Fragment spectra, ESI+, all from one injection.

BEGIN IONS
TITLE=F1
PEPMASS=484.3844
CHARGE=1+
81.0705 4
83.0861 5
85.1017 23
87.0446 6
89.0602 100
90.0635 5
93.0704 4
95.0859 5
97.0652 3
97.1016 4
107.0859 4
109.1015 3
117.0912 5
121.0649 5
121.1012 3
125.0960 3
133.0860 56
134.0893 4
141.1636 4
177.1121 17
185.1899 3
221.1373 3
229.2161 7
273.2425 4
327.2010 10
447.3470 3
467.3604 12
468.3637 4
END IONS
C24H54NO8+; most likely C24H50O8 as [M+NH4]+. No structure assigned. Class: Organooxygen compounds. Confidence 0.99. tR 314 s.
Candidates for C24H50O8 [M+NH4]+, with the chance of each: CCCCCCCCCCOCCOCCOCCOCCOCCOCCOCCO: 0.50; none of these: 0.50
Assigned peaks: 83.0861: C6H11+; 85.1017: C6H13+; 87.0446: C4H7O2+; 89.0602: C4H9O2+; 95.0859: C7H11+; 117.0912: C6H13O2+; 121.0649: C8H9O+; 133.0860: C6H13O3+; 177.1121: C8H17O4+; 229.2161: C14H29O2+; 327.2010: C14H31O8+; 467.3604: C24H51O8+ (loss of NH3)

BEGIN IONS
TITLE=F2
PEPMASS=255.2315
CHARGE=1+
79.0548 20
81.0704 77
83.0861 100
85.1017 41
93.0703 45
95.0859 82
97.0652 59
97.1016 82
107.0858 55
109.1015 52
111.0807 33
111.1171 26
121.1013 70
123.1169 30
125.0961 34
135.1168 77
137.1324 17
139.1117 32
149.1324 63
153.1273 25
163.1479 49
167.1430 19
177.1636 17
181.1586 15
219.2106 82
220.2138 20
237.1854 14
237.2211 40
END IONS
The ion is C16H31O2+. Class: Fatty Acyls. Confidence 1.00. tR 312 s.
Assigned peaks: 79.0548: C6H7+; 81.0704: C6H9+; 83.0861: C6H11+; 85.1017: C6H13+; 93.0703: C7H9+; 95.0859: C7H11+; 97.0652: C6H9O+; 97.1016: C7H13+; 107.0858: C8H11+; 109.1015: C8H13+; 111.0807: C7H11O+; 111.1171: C8H15+; 121.1013: C9H13+; 123.1169: C9H15+; 135.1168: C10H15+; 137.1324: C10H17+; 139.1117: C9H15O+; 153.1273: C10H17O+; 167.1430: C11H19O+ (loss of C5H12O); 177.1636: C13H21+ (loss of C3H10O2); 181.1586: C12H21O+ (loss of C4H10O); 219.2106: C16H27+ (loss of 2 H2O); 237.2211: C16H29O+ (loss of H2O)

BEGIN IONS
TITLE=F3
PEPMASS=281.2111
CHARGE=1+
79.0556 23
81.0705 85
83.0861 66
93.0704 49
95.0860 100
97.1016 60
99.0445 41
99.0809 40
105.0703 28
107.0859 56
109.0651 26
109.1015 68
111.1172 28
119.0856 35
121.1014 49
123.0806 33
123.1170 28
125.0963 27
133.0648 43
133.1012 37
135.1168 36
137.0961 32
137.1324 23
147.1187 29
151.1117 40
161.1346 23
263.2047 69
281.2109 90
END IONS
C17H29O3+; most likely C17H28O3 as [M+H]+. No structure assigned. Confidence 0.97. tR 299 s.
Assigned peaks: 81.0705: C6H9+; 83.0861: C6H11+; 93.0704: C7H9+; 95.0860: C7H11+; 97.1016: C7H13+; 99.0445: C5H7O2+; 99.0809: C6H11O+; 105.0703: C8H9+; 107.0859: C8H11+; 109.0651: C7H9O+; 109.1015: C8H13+; 111.1172: C8H15+; 119.0856: C9H11+; 121.1014: C9H13+; 123.1170: C9H15+; 133.0648: C9H9O+; 133.1012: C10H13+; 135.1168: C10H15+; 137.0961: C9H13O+; 137.1324: C10H17+; 151.1117: C10H15O+; 281.2109: C17H29O3+ precursor

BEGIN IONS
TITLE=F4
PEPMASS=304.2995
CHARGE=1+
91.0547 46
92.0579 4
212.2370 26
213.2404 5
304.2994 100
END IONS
Benzododecinium, CCCCCCCCCCCC[N+](C)(C)Cc1ccccc1 or a close isomer (C21H38N, [M]+). Class: Benzene and substituted derivatives. Confidence 0.97. tR 313 s.
Candidates for C21H38N [M]+, with the chance of each: Benzododecinium, CCCCCCCCCCCC[N+](C)(C)Cc1ccccc1: 0.97; none of these: 0.03
Assigned peaks: 91.0547: C7H7+; 212.2370: C14H30N+ (loss of C7H8); 304.2994: C21H38N+ precursor

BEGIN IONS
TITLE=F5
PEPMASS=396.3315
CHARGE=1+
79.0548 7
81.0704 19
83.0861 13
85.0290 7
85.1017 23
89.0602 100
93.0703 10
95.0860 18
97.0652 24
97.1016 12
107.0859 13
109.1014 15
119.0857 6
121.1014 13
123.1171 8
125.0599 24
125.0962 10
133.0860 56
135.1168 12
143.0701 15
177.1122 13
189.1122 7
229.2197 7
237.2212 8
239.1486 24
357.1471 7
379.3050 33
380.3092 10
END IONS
C20H46NO6+; most likely C20H42O6 as [M+NH4]+. No structure assigned. Class: Organooxygen compounds. Confidence 0.99. tR 317 s.
Candidates for C20H42O6 [M+NH4]+, with the chance of each: 2-[2-[2-[2-(2-decoxyethoxy)ethoxy]ethoxy]ethoxy]ethanol, CCCCCCCCCCOCCOCCOCCOCCOCCO: 0.26; none of these: 0.74
Assigned peaks: 79.0548: C6H7+; 81.0704: C6H9+; 83.0861: C6H11+; 85.0290: C4H5O2+; 85.1017: C6H13+; 89.0602: C4H9O2+; 93.0703: C7H9+; 95.0860: C7H11+; 97.0652: C6H9O+; 97.1016: C7H13+; 107.0859: C8H11+; 109.1014: C8H13+; 119.0857: C9H11+; 121.1014: C9H13+; 123.1171: C9H15+; 125.0599: C7H9O2+; 133.0860: C6H13O3+; 135.1168: C10H15+; 143.0701: C7H11O3+; 177.1122: C8H17O4+; 189.1122: C9H17O4+; 239.1486: C10H23O6+; 379.3050: C20H43O6+ (loss of NH3)

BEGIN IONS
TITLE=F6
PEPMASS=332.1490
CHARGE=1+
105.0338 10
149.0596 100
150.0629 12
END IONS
[M+NH4]+ of C18H18O5: Diethylene glycol dibenzoate, O=C(OCCOCCOC(=O)c1ccccc1)c1ccccc1. Class: Benzene and substituted derivatives. Confidence 0.97. tR 303 s.
Candidates for C18H18O5 [M+NH4]+, with the chance of each: Diethylene glycol dibenzoate, O=C(OCCOCCOC(=O)c1ccccc1)c1ccccc1: 0.97; none of these: 0.03
Assigned peaks: 105.0338: C7H5O+ benzoyl; 149.0596: C9H9O2+ (piece *CCOC(=O)c1ccccc1)

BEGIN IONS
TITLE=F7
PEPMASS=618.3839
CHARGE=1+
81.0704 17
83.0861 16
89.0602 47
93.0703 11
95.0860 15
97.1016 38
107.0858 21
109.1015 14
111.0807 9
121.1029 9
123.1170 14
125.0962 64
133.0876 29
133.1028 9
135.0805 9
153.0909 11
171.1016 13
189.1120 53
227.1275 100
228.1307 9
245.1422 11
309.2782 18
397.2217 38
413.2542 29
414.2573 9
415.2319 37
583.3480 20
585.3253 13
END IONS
C31H56NO11+; most likely C31H52O11 as [M+NH4]+. No structure assigned. Confidence 0.94. tR 307 s.
Assigned peaks: 81.0704: C6H9+; 83.0861: C6H11+; 89.0602: C4H9O2+; 93.0703: C7H9+; 95.0860: C7H11+; 97.1016: C7H13+; 107.0858: C8H11+; 109.1015: C8H13+; 111.0807: C7H11O+; 123.1170: C9H15+; 135.0805: C9H11O+; 153.0909: C9H13O2+; 171.1016: C9H15O3+; 189.1120: C9H17O4+; 227.1275: C12H19O4+; 245.1422: C15H19NO2+•; 309.2782: C20H37O2+; 397.2217: C21H33O7+; 413.2542: C22H37O7+; 415.2319: C21H35O8+; 583.3480: C31H51O10+ (loss of H2O + NH3)

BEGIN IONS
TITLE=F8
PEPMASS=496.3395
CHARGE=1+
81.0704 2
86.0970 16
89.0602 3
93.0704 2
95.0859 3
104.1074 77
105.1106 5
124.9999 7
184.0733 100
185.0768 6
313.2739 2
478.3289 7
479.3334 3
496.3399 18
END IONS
[M+H]+ of LPC 16:0, C24H50NO7P (rule-based lipid annotation). The spectrum gives chain length, not branching or attachment site. tR 312 s.
Assigned peaks: 86.0970: C5H12N+; 104.1074: C5H14NO+; 124.9999: C2H6O4P+; 184.0733: C5H15NO4P+; 478.3289: C24H49NO6P+ (loss of H2O); 496.3399: C24H51NO7P+ precursor

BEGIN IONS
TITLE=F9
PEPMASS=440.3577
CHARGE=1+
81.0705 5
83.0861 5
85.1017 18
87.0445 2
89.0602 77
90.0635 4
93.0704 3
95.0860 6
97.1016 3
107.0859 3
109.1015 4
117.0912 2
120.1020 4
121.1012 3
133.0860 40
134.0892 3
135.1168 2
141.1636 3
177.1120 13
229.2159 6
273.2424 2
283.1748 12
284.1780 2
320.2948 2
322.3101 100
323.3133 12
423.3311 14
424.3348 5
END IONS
The ion is C22H50NO7+. Class: Organooxygen compounds. Confidence 1.00. tR 315 s.
Assigned peaks: 81.0705: C6H9+; 83.0861: C6H11+; 85.1017: C6H13+; 89.0602: C4H9O2+; 95.0860: C7H11+; 133.0860: C6H13O3+; 177.1120: C8H17O4+; 229.2159: C14H29O2+; 283.1748: C12H27O7+; 322.3101: C21H40NO+; 423.3311: C22H47O7+ (loss of NH3)

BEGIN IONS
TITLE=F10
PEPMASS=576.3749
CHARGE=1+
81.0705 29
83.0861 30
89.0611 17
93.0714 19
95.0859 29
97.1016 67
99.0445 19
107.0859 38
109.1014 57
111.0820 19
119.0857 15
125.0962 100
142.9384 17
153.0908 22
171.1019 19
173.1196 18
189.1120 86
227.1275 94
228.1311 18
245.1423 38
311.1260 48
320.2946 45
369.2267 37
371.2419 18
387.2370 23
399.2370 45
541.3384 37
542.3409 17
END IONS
The ion is C29H54NO10+. Confidence 0.96. tR 300 s.
Assigned peaks: 81.0705: C6H9+; 83.0861: C6H11+; 95.0859: C7H11+; 97.1016: C7H13+; 99.0445: C5H7O2+; 107.0859: C8H11+; 109.1014: C8H13+; 119.0857: C9H11+; 153.0908: C9H13O2+; 171.1019: C9H15O3+; 173.1196: C12H15N+•; 189.1120: C9H17O4+; 227.1275: C12H19O4+; 245.1423: C15H19NO2+•; 320.2946: C21H38NO+; 369.2267: C20H33O6+; 371.2419: C20H35O6+; 387.2370: C20H35O7+; 399.2370: C21H35O7+; 541.3384: C29H49O9+ (loss of H2O + NH3)

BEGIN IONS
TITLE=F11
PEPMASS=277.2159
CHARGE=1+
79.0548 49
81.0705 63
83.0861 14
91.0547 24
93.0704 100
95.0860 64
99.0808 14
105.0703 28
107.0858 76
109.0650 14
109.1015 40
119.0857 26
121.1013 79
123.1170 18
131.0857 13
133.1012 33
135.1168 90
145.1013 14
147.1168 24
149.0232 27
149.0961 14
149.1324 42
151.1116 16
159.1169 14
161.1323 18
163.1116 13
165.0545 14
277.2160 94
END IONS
The ion is C18H29O2+. Confidence 1.00. tR 307 s.
Assigned peaks: 79.0548: C6H7+; 81.0705: C6H9+; 83.0861: C6H11+; 91.0547: C7H7+; 93.0704: C7H9+; 95.0860: C7H11+; 99.0808: C6H11O+; 105.0703: C8H9+; 107.0858: C8H11+; 109.0650: C7H9O+; 109.1015: C8H13+; 119.0857: C9H11+; 121.1013: C9H13+; 123.1170: C9H15+; 131.0857: C10H11+; 133.1012: C10H13+; 135.1168: C10H15+; 145.1013: C11H13+; 147.1168: C11H15+; 149.0961: C10H13O+; 149.1324: C11H17+; 151.1116: C10H15O+; 159.1169: C12H15+; 161.1323: C12H17+; 163.1116: C11H15O+; 277.2160: C18H29O2+ precursor

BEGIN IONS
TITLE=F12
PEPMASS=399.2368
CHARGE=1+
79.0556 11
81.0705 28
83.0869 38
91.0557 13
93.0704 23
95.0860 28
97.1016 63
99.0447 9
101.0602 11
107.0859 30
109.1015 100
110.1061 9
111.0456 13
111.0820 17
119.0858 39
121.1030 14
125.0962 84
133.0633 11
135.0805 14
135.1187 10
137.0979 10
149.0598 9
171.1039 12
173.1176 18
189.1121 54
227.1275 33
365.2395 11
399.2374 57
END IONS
The ion is C21H35O7+. May be an in-source fragment. Confidence 0.94. tR 302 s.
Assigned peaks: 81.0705: C6H9+; 93.0704: C7H9+; 95.0860: C7H11+; 97.1016: C7H13+; 99.0447: C5H7O2+; 101.0602: C5H9O2+; 107.0859: C8H11+; 109.1015: C8H13+; 119.0858: C9H11+; 135.0805: C9H11O+; 149.0598: C9H9O2+; 173.1176: C9H17O3+; 189.1121: C9H17O4+; 227.1275: C12H19O4+; 399.2374: C21H35O7+ precursor

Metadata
Source: Homo sapiens
Instrument: Q Exactive
Preparation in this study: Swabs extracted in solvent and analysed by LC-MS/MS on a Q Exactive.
Material: skin swab
Study: MS Group 3 through 3
Repository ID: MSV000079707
